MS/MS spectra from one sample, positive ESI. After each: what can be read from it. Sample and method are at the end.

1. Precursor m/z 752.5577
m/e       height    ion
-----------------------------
93.0690   19        C7H9+
95.0845   22        C7H11+
119.0848  17        C9H11+
168.0773  21        C5H15NO3P+
184.0730  24
294.3142  20        C20H40N+
361.2721  100       C23H37O3+
392.2908  58        C20H43NO4P+
611.5381  23        C41H71O3+
752.5554  92        precursor
Annotation: Ion formula C43H79NO7P+; adduct and structure open. Class: Glycerophospholipids. (p = 1.00). Elutes at 1135 s.

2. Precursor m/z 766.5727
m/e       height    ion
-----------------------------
86.0955   5         C5H12N+
124.9987  4         C2H6O4P+
184.0724  100
185.0752  7
766.5700  24        precursor
Annotation: Level 3: PC O-36:5 | C44H80NO7P | [M+H]+. Sum composition; the individual chains are not resolved. Elutes at 1137 s.

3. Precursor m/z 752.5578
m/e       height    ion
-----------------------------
95.0843   20        C7H11+
119.0845  22        C9H11+
168.0771  25        C5H15NO3P+
184.0723  27
203.1787  19        C15H23+
294.3147  19        C20H40N+
361.2724  100       C23H37O3+
392.2905  59        C20H43NO4P+
611.5363  21        C41H71O3+
752.5544  99        precursor
Annotation: Ion formula C43H79NO7P+; adduct and structure open. (p = 1.00). Elutes at 1137 s.

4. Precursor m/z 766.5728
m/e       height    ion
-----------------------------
86.0956   5         C5H12N+
124.9989  5         C2H6O4P+
184.0726  100
185.0755  7
766.5718  24        precursor
Annotation: [M+H]+ of PC O-36:5, C44H80NO7P (rule-based lipid annotation). Elutes at 1138 s.

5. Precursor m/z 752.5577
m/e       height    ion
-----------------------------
95.0846   21        C7H11+
119.0844  19        C9H11+
168.0778  25        C5H15NO3P+
184.0719  26
203.1787  16        C15H23+
294.3140  21        C20H40N+
361.2718  100       C23H37O3+
392.2909  57        C20H43NO4P+
611.5359  25        C41H71O3+
752.5550  97        precursor
Annotation: Ion formula C43H79NO7P+; adduct and structure open. (p = 1.00). Elutes at 1138 s.

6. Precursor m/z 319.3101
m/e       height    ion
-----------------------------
135.0912  5         C8H11N2+
149.1066  2         C9H13N2+
207.1858  2         C13H23N2+
221.2007  27        C14H25N2+
235.2156  25        C15H27N2+
304.2870  4         C20H36N2+•
319.3095  100       precursor
Annotation: Ion formula probably C21H39N2+. (p = 0.71). Elutes at 1147 s.

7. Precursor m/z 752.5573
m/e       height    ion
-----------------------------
81.0693   19        C6H9+
93.0693   18        C7H9+
95.0849   22        C7H11+
119.0848  20        C9H11+
184.0729  21
294.3147  20        C20H40N+
361.2727  100       C23H37O3+
392.2915  55
611.5378  22        C41H71O3+
752.5557  84        precursor
Annotation: Ion formula C43H79NO7P+; adduct and structure open. (p = 1.00). Elutes at 1150 s.

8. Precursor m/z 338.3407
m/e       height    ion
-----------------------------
69.0691   9         C5H9+
81.0692   8         C6H9+
83.0851   19        C6H11+
95.0848   11        C7H11+
97.1007   14        C7H13+
109.1005  6         C8H13+
114.0909  8         C6H12NO+
303.3044  9         C22H39+
321.3148  20        C22H41O+
338.3410  100       precursor
Annotation: Level 3: C22H43NO | [M+H]+ | FA 22:1 amide or isomer. Elutes at 1151 s.

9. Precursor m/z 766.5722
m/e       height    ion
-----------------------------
86.0958   5         C5H12N+
124.9990  4         C2H6O4P+
184.0728  100
185.0756  7
766.5722  24        precursor
Annotation: [M+H]+ of PC O-36:5, C44H80NO7P (rule-based lipid annotation). Only the total of carbons and double bonds is known. Elutes at 1151 s.

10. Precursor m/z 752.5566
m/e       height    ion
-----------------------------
95.0851   20        C7H11+
119.0847  19        C9H11+
168.0773  15        C5H15NO3P+
184.0726  21
203.1789  16        C15H23+
294.3148  24        C20H40N+
361.2729  100       C23H37O3+
392.2913  56
611.5369  22        C41H71O3+
752.5564  90        precursor
Annotation: Ion formula C43H79NO7P+; adduct and structure open. (p = 1.00). Elutes at 1152 s.

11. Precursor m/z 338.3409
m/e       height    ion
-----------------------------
69.0696   9         C5H9+
81.0695   9         C6H9+
83.0851   17        C6H11+
95.0851   10        C7H11+
97.1006   14        C7H13+
109.1009  7         C8H13+
114.0910  7         C6H12NO+
303.3044  9         C22H39+
321.3146  19        C22H41O+
338.3409  100       precursor
Annotation: Tentative: FA 22:1 amide (C22H43NO, [M+H]+). Double-bond position and branching are not determined. Elutes at 1153 s.

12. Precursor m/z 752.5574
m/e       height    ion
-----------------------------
81.0695   16        C6H9+
95.0851   19        C7H11+
119.0851  19        C9H11+
168.0784  18        C5H15NO3P+
184.0729  22
294.3152  19        C20H40N+
361.2733  100       C23H37O3+
392.2920  60
611.5387  23        C41H71O3+
752.5573  95        precursor
Annotation: Ion formula C43H79NO7P+; adduct and structure open. Class: Glycerophospholipids. (p = 1.00). Elutes at 1153 s.

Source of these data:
Sample origin: Orbicella faveolata
Mass spectrometer: impact II
Preparation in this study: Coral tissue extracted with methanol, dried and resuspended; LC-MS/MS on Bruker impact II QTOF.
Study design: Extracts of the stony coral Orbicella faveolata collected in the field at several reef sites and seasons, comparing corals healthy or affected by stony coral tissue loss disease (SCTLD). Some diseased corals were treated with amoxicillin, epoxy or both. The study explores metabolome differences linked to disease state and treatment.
Health: SCTLD present
Setting: Sand
Material: coral tissue extract
Time: Fall
Study: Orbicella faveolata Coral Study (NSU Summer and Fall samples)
